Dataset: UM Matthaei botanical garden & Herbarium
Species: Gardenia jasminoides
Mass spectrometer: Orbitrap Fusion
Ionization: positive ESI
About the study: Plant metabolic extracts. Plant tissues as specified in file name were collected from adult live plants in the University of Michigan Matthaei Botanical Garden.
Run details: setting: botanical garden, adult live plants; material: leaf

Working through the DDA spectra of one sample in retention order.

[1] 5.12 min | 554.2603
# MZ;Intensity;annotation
85.0287;0.135;C4H5O2+
131.0495;0.057;C9H7O+
137.0597;0.924;C8H9O2+
145.0496;0.071;C6H9O4+
151.0753;0.141;C9H11O2+
163.0389;0.640;C9H7O3+
163.0753;1.000;C10H11O2+
167.0703;0.762;C9H11O3+
177.0545;0.061;C10H9O3+
179.0703;0.086;C10H11O3+
193.0864;0.092;C11H13O3+
230.2480;0.353;C14H32NO+
293.1178;0.055;C19H17O3+
325.1424;0.315;
357.1698;0.643;C21H25O5+
375.1796;0.805;C21H27O6+
392.1081;0.057;
554.2629;0.078;precursor
Interpretation: Composition C27H40NO11+; not identified further.

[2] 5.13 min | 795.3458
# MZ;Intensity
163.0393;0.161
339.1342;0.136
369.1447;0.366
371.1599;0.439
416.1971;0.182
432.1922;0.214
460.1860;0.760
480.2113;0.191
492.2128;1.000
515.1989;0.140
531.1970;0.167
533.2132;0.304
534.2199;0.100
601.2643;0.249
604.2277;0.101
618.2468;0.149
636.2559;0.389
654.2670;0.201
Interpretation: No annotation.

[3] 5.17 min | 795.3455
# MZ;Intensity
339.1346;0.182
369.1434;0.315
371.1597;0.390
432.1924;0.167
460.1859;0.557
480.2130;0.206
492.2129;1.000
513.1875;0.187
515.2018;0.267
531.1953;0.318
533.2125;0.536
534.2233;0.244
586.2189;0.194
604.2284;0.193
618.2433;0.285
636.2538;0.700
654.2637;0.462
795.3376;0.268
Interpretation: No confident match or formula.

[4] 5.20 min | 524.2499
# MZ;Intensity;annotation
85.0290;0.117;C4H5O2+
97.0287;0.037;
127.0393;0.044;C6H7O3+
133.0649;0.344;C9H9O+
137.0598;1.000;C8H9O2+
145.0494;0.064;C6H9O4+
147.0808;0.034;
149.0598;0.035;
151.0755;0.083;C9H11O2+
163.0753;0.748;C10H11O2+
189.0918;0.044;C12H13O2+
203.1067;0.050;C13H15O2+
263.1059;0.035;
295.1330;0.411;
327.1589;0.510;C20H23O4+
345.1706;0.050;C20H25O5+
361.0920;0.108;
362.0952;0.322;
Interpretation: C26H38NO10+; most likely C26H34O10 as [M+NH4]+. No structure assigned.

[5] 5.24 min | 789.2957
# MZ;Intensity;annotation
175.0388;0.117;C10H7O3+
207.0652;1.000;C11H11O4+
233.1172;0.053;C14H17O3+
249.1120;0.744;C14H17O4+
351.1071;0.027;
369.1173;0.040;
455.1695;0.033;
Interpretation: C39H49O17+; most likely C39H48O17 as [M+H]+. No structure assigned.
Structure candidates for C39H48O17 [M+H]+, most likely first: COc1cc(C=CC(=O)OCC2OC(OCC3C(CO)Cc4cc(OC)c(O)c(OC)c4C3c3cc(OC)c(O)c(OC)c3)C(O)C(O)C2O)cc(OC)c1O (0.48) | COc1cc(C=CC(=O)OCC2OC(OCC3C(Cc4cc(OC)c(O)c(OC)c4)COC3c3cc(OC)c(O)c(OC)c3)C(O)C(O)C2O)cc(OC)c1O (0.06) | COc1cc(C=CC(=O)OCC2OC(OCC3C(OC)Cc4cc(OC)c(O)c(OC)c4C3c3cc(OC)c(O)c(OC)c3)C(O)C(O)C2O)cc(OC)c1O (0.06) | not listed (0.40)

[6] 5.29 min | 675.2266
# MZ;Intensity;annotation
109.0286;0.018;
163.0384;0.072;C9H7O3+
164.0701;0.046;
177.0542;0.044;C10H9O3+
207.0641;0.039;
285.1221;0.022;
407.8496;0.019;
411.1438;0.021;
426.1639;0.100;C22H27NaO7+•
427.1725;0.790;C22H28NaO7+
514.1618;0.019;
589.2252;0.062;C28H38NaO12+
631.2363;0.491;C30H40NaO13+
675.2242;1.000;precursor
Interpretation: C31H40NaO15+; most likely C31H40O15 as [M+Na]+. No structure assigned.

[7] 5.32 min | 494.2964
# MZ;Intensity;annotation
73.0290;0.087;C3H5O2+
81.0704;1.000;C6H9+
85.0289;0.278;C4H5O2+
95.0859;0.084;C7H11+
97.0288;0.188;C5H5O2+
115.0391;0.164;C5H7O3+
127.0393;0.196;C6H7O3+
133.0496;0.192;C5H9O4+
137.1324;0.538;C10H17+
145.0493;0.206;C6H9O4+
163.0391;0.101;
163.0601;0.073;C6H11O5+
170.0802;0.049;
182.1906;0.158;C12H24N+
241.0706;0.077;C11H13O6+
259.0804;0.056;C11H15O7+
300.1592;0.051;
494.2999;0.097;precursor
Interpretation: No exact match. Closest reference: Linalyl beta-vicianoside, C=CC(C)(CCC=C(C)C)OC1OC(COC2OCC(O)C(O)C2O)C(O)C(O)C1O ([M+NH4]+ 466.2647), shifted by +28.0313 (+C2H4). Formula C23H40O10, [M+NH4]+. The scaffold is a hypothesis.

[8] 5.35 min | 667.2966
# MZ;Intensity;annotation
69.0342;0.030;
95.0861;0.031;
97.0289;0.096;C5H5O2+
109.1015;0.071;C8H13+
115.0392;0.079;C5H7O3+
119.0854;0.034;
135.1169;0.103;C10H15+
163.0389;1.000;C9H7O3+
175.1480;0.067;C13H19+
177.0546;0.040;C10H9O3+
193.1585;0.151;C13H21O+
207.0653;0.026;
211.1690;0.248;C13H23O2+
215.0705;0.042;C13H11O3+
259.0598;0.031;
277.0705;0.054;C14H13O6+
295.0496;0.027;
295.0811;0.462;C14H15O7+
Interpretation: Composition C33H47O14+; not identified further.

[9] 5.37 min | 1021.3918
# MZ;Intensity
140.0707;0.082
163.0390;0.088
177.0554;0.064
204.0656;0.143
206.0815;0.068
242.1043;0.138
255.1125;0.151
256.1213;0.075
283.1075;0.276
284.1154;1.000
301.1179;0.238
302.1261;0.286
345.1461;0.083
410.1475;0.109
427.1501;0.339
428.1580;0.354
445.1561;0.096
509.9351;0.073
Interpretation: Unknown.

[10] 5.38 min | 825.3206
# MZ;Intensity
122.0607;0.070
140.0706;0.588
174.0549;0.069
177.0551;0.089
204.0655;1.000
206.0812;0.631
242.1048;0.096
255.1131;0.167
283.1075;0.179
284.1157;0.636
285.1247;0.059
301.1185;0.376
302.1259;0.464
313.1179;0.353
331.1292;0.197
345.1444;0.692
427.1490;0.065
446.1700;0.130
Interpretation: Unassigned.

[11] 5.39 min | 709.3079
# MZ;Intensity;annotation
97.0288;0.316;C5H5O2+
115.0392;0.032;
151.1119;0.029;
155.0703;0.028;
163.0387;0.036;
165.1275;0.046;C11H17O+
167.0338;0.295;C8H7O4+
175.0388;0.083;C10H7O3+
177.0549;0.065;C10H9O3+
191.1428;0.036;
207.0652;1.000;C11H11O4+
209.1535;0.467;C13H21O2+
247.0962;0.033;
257.0805;0.040;
275.0914;0.202;C15H15O5+
303.0851;0.062;
321.0963;0.202;C16H17O7+
339.1065;0.168;C16H19O8+
Interpretation: Composition C35H49O15+; not identified further.

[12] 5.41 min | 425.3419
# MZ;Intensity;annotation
95.0860;0.202;C7H11+
109.1016;0.106;C8H13+
123.1169;0.095;C9H15+
137.1322;0.159;C10H17+
149.1328;0.195;C11H17+
163.1478;0.112;C12H19+
177.0544;0.234;
177.1640;0.156;C13H21+
189.1637;0.485;C14H21+
191.1795;0.458;C14H23+
201.1640;0.106;C15H21+
203.1797;0.251;C15H23+
217.1955;0.126;C16H25+
229.1951;0.137;C17H25+
273.1838;0.191;
287.1994;0.293;
379.3359;0.357;C28H43+
425.3418;1.000;precursor
Interpretation: Composition C29H45O2+; not identified further.
Structure candidates for C29H46O3 [M+H-H2O]+, most likely first: C=C(C)C1CCC2(C(=O)O)CCC3C(CCC4C3(C)CCC3C(C)(C)C(O)CCC34C)C12 (0.09) | CC1(C(=O)O)CCC2(C)CCC3C(=CCC4C3(C)CCC3C(C)(C)C(O)CCC34C)C2C1 (0.06) | not listed (0.85)

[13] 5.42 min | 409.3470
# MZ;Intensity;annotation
95.0859;0.154;C7H11+
109.1015;0.112;C8H13+
119.0858;0.105;C9H11+
121.1013;0.096;C9H13+
135.1168;0.099;C10H15+
147.1167;0.102;C11H15+
149.1323;0.117;C11H17+
159.1167;0.115;C12H15+
163.1480;0.196;C12H19+
187.1481;0.503;C14H19+
189.1638;0.138;C14H21+
191.1794;0.188;C14H23+
201.1635;0.259;C15H21+
203.1793;0.137;C15H23+
215.1792;0.106;C16H23+
229.1951;0.106;C17H25+
391.3347;0.215;C29H43+
409.3466;1.000;precursor
Interpretation: Composition C29H45O+; not identified further. May be an in-source fragment.

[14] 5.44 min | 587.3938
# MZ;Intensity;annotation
95.0860;0.160;C7H11+
109.1015;0.155;C8H13+
133.1012;0.120;C10H13+
135.1167;0.078;C10H15+
147.1168;0.139;C11H15+
149.1324;0.156;C11H17+
161.1324;0.144;C12H17+
163.1481;0.278;C12H19+
175.1482;0.545;C13H19+
177.1637;0.121;C13H21+
187.1483;0.107;C14H19+
189.1637;0.251;C14H21+
191.1794;0.464;C14H23+
201.1634;0.081;C15H21+
203.1795;1.000;C15H23+
215.1797;0.128;C16H23+
221.1898;0.160;
393.3510;0.187;C29H45+
Interpretation: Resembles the [M+H]+ spectrum of a known compound (CC(=O)OCC1(C)C(OC(C)=O)CCC2(C)CC3CCC4=C(CC(=O)C5C4(C)CCC(OC(C)=O)C5(C)C)CC3(C)CC21, m/z 599.3942); the precursor differs by -C. So [M+H]+ of C35H54O7. The formula is firmer than the structure.

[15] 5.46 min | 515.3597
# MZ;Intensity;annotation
60.0816;0.209;C3H10N+
86.0969;0.109;C5H12N+
97.0652;0.022;C6H9O+
147.0440;0.035;C9H7O2+
163.0391;0.018;C9H7O3+
173.1647;0.027;C9H21N2O+
182.1541;0.013;C11H20NO+
190.1225;0.032;C12H16NO+
202.1232;0.034;C13H16NO+
207.0652;0.014;C11H11O4+
208.1330;0.021;C12H18NO2+
315.2069;0.028;C19H27N2O2+
343.2031;0.019;
358.2126;0.018;C20H28N3O3+
428.2915;0.015;C25H38N3O3+
456.2850;0.045;C26H38N3O4+
487.3642;0.271;C28H47N4O3+
515.3595;1.000;precursor
Interpretation: Composition C29H47N4O4+; not identified further. Class: Carboxylic acids and derivatives.
Structure candidates for C29H47N4O4 [M]+, most likely first: CC(C)CC1NC(=O)C(NC(=O)C(CC(C)C)[N+](C)(C)C)C(C(C)C)Oc2ccc(cc2)C=CNC1=O (0.13) | not listed (0.87)

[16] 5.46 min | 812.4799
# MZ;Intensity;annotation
71.0498;0.236;C4H7O+
85.0290;0.375;C4H5O2+
95.0861;0.163;C7H11+
111.0443;0.123;C6H7O2+
129.0544;0.247;C6H9O3+
137.1323;0.127;C10H17+
147.0650;0.129;C6H11O4+
149.1325;0.199;C11H17+
177.1637;0.176;C13H21+
191.1793;0.310;C14H23+
203.1796;0.167;C15H23+
205.1940;0.152;
249.1479;0.125;C15H21O3+
259.1683;0.120;
285.1860;0.115;
391.3367;0.162;C29H43+
437.3419;1.000;C30H45O2+
455.3509;0.415;C30H47O3+
Interpretation: C42H70NO14+; most likely C42H66O14 as [M+NH4]+. No structure assigned.

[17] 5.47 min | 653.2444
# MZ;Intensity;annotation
81.0340;0.027;
85.0289;0.087;C4H5O2+
97.0288;0.067;C5H5O2+
115.0393;0.032;
127.0392;0.039;
133.0500;0.040;
133.0648;0.311;C9H9O+
135.0441;0.816;C8H7O2+
145.0497;0.039;
149.0598;0.105;C9H9O2+
161.0597;0.355;C10H9O2+
163.0390;0.038;
163.0754;0.025;
187.0753;0.065;C12H11O2+
201.0908;0.079;C13H13O2+
293.1170;0.302;C19H17O3+
323.1276;1.000;C20H19O4+
341.1382;0.161;C20H21O5+
Interpretation: Composition C31H41O15+; not identified further.

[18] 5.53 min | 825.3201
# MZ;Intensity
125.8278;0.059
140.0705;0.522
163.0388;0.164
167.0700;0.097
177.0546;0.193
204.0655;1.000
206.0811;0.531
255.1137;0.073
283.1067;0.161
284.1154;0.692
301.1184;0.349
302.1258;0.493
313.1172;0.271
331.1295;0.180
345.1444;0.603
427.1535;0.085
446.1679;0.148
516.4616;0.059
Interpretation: Not annotated.

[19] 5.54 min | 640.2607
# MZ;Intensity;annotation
97.0288;0.421;C5H5O2+
149.0234;0.031;
155.0704;0.029;
167.0339;0.545;C8H7O4+
175.0393;0.062;C10H7O3+
181.0495;0.029;
207.0651;1.000;C11H11O4+
219.0654;0.025;
229.0863;0.026;
247.0970;0.043;C14H15O4+
257.0805;0.044;C15H13O4+
275.0912;0.310;C15H15O5+
303.0862;0.070;C16H15O6+
321.0966;0.310;C16H17O7+
339.1075;0.127;C16H19O8+
Interpretation: C30H42NO14+; most likely C30H38O14 as [M+NH4]+. No structure assigned.
Structure candidates for C30H38O14 [M+NH4]+, most likely first: COc1cc(C=CC(=O)OCC2(O)COC(OCC3OC(OCCc4ccccc4)C(O)C(O)C3O)C2O)cc(OC)c1O (in silico) (0.11) | not listed (0.89)

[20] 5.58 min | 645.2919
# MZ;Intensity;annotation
166.0859;0.261;C9H12NO2+
215.1063;0.097;C14H15O2+
285.1228;0.217;C16H17N2O3+
325.1190;0.206;C18H17N2O4+
327.1331;0.330;C18H19N2O4+
338.1274;0.098;
339.1334;0.083;C19H19N2O4+
357.1432;0.163;
359.1612;0.144;C19H23N2O5+
450.2018;0.098;C25H28N3O5+
451.2089;0.111;C22H31N2O8+
474.2022;0.089;C27H28N3O5+
491.2050;0.322;
492.2124;0.732;C27H30N3O6+
509.2148;0.158;C27H31N3O7+•
523.2310;1.000;
524.2386;0.141;C28H34N3O7+
613.2619;0.110;
Interpretation: C35H41N4O8+; most likely C35H40N4O8 as [M+H]+. No structure assigned.
Structure candidates for C35H40N4O8 [M+H]+, most likely first: C=CC1=C(C)C(CC2=NC(=C3c4[nH]c(Cc5[nH]c(C=O)c(C)c5CCO)c(C)c4C(=O)C3C(=O)OC)C(CCC(=O)O)C2C)NC1=O (0.30) | not listed (0.70)

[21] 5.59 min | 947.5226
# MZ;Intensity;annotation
85.0289;0.463;C4H5O2+
127.0395;0.202;C6H7O3+
145.0495;0.679;C6H9O4+
147.1172;0.134;C11H15+
149.1329;0.158;C11H17+
163.0598;0.317;C6H11O5+
163.1483;0.253;C12H19+
187.1484;0.237;C14H19+
189.1643;0.143;C14H21+
201.1647;0.168;C15H21+
203.1803;0.199;C15H23+
247.2059;0.163;C17H27O+
325.1128;0.153;C12H21O10+
369.3111;0.232;
395.3313;0.192;C28H43O+
407.3297;0.608;C29H43O+
425.3412;1.000;C29H45O2+
443.3521;0.258;C29H47O3+
Interpretation: C47H79O19+; most likely C47H78O19 as [M+H]+. No structure assigned.

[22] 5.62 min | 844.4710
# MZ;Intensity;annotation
149.1324;0.183;C11H17+
161.1320;0.301;C12H17+
163.1482;0.181;C12H19+
175.1483;0.240;C13H19+
177.1642;0.190;C13H21+
179.1433;0.314;C12H19O+
187.1482;0.192;C14H19+
189.1641;0.216;C14H21+
193.1588;0.309;C13H21O+
201.1637;0.480;C15H21+
203.1798;0.282;C15H23+
205.1584;0.349;C14H21O+
247.1702;0.213;C16H23O2+
389.3199;0.238;C29H41+
395.2942;0.356;C27H39O2+
407.3309;0.965;C29H43O+
435.3255;0.961;C30H43O2+
453.3366;1.000;C30H45O3+
Interpretation: C42H70NO16+; most likely C42H66O16 as [M+NH4]+. No structure assigned.

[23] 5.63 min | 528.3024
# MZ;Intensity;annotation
57.0706;0.030;
69.0342;0.021;
69.0706;0.085;C5H9+
71.0862;0.036;
73.0291;0.090;C3H5O2+
73.0655;0.020;
85.0289;0.100;C4H5O2+
89.0602;0.177;C4H9O2+
97.0288;0.076;C5H5O2+
111.1171;0.578;C8H15+
115.0393;0.072;C5H7O3+
127.0391;0.053;C6H7O3+
129.1275;1.000;C8H17O+
133.0496;0.090;C5H9O4+
145.0496;0.089;C6H9O4+
163.0600;0.024;
199.1692;0.212;C12H23O2+
217.1799;0.193;C12H25O3+
Interpretation: C23H46NO12+; most likely C23H42O12 as [M+NH4]+. No structure assigned.

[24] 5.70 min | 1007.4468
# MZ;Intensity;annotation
119.0105;0.025;C5H4NaO2+
137.1318;0.018;C10H17+
177.0539;0.025;C10H9O3+
207.0670;0.022;
215.0170;0.048;C6H8NaO7+
293.7606;0.021;
294.7022;0.020;
331.0316;0.029;
373.0381;0.429;C12H14NaO12+
391.0483;0.426;C12H16NaO13+
391.0971;0.030;C26H15O4+
400.9602;0.023;C11H6NaO15+
516.7352;0.022;
639.3890;0.196;
657.3998;0.190;
977.1523;0.027;
1007.4438;1.000;precursor
Interpretation: C48H72NaO21+; most likely C48H72O21 as [M+Na]+. No structure assigned. Class: Prenol lipids.

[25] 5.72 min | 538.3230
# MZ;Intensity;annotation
73.0291;0.270;C3H5O2+
81.0705;0.915;C6H9+
85.0290;0.297;C4H5O2+
85.0655;0.267;C5H9O+
93.0704;0.762;C7H9+
95.0860;0.161;C7H11+
97.0289;0.275;C5H5O2+
107.0858;0.234;C8H11+
115.0393;0.356;C5H7O3+
127.0391;0.169;C6H7O3+
133.0496;0.943;C5H9O4+
135.1169;1.000;C10H15+
137.1325;0.652;C10H17+
145.0497;0.368;C6H9O4+
163.0601;0.140;C6H11O5+
179.0551;0.758;C6H11O6+
259.0813;0.168;C11H15O7+
295.1024;0.146;C11H19O9+
Interpretation: C25H48NO11+; most likely C25H44O11 as [M+NH4]+. No structure assigned.

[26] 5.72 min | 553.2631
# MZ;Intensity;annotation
84.9698;0.014;
90.9604;0.014;
161.1468;0.015;
163.0393;0.022;C9H7O3+
167.9760;0.014;
236.2885;0.016;
333.0782;0.106;C11H18NaO10+
335.0947;0.105;C11H20NaO10+
436.8139;0.016;
553.2618;1.000;precursor
Interpretation: C26H42NaO11+; most likely C26H42O11 as [M+Na]+. No structure assigned.

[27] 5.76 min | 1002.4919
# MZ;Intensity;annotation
95.0860;0.090;C7H11+
123.1169;0.066;C9H15+
137.1323;0.072;C10H17+
149.1325;0.101;C11H17+
177.1638;0.164;C13H21+
191.1794;0.276;C14H23+
201.1637;0.103;C15H21+
203.1795;0.104;C15H23+
205.1954;0.102;C15H25+
213.1638;0.076;C16H21+
247.1690;0.089;C16H23O2+
249.1484;0.089;C15H21O3+
259.1693;0.093;C17H23O2+
285.1859;0.070;C19H25O2+
287.2008;0.076;C19H27O2+
391.3358;0.146;C29H43+
437.3414;1.000;C30H45O2+
455.3518;0.390;C30H47O3+
Interpretation: C48H76NO21+; most likely C48H72O21 as [M+NH4]+. No structure assigned.

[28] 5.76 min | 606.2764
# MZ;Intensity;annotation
85.0290;0.024;
149.0234;1.000;C8H5O3+
205.0860;0.412;C12H13O3+
221.0807;0.022;
277.1434;0.231;C16H21O4+
295.1534;0.022;
Interpretation: C27H44NO14+; most likely C27H40O14 as [M+NH4]+. No structure assigned.

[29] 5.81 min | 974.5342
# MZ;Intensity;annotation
85.0289;0.122;C4H5O2+
109.1016;0.059;C8H13+
129.0546;0.098;C6H9O3+
141.0181;0.056;C6H5O4+
147.0651;0.050;C6H11O4+
163.1482;0.047;C12H19+
177.1642;0.084;C13H21+
189.1638;0.223;C14H21+
191.1790;0.055;C14H23+
201.1638;0.158;C15H21+
203.1795;0.349;C15H23+
207.1742;0.087;C14H23O+
215.1794;0.053;C16H23+
247.1692;0.100;C16H23O2+
391.3355;0.146;C29H43+
409.3473;0.144;C29H45O+
437.3413;1.000;C30H45O2+
455.3512;0.110;C30H47O3+
Interpretation: C48H80NO19+; most likely C48H76O19 as [M+NH4]+. No structure assigned. Class: Prenol lipids.
Structure candidates for C48H76O19 [M+NH4]+, most likely first: CC1OC(OC2C(O)C(OC3C(O)CC4(C)C(CCC5(C)C4CC=C4C6CC(C)(C)CCC6(C(=O)OC6OC(CO)C(O)C(O)C6O)CCC45C)C3(C)C)OC(C(=O)O)C2O)C(O)C(O)C1O (0.13) | not listed (0.87)
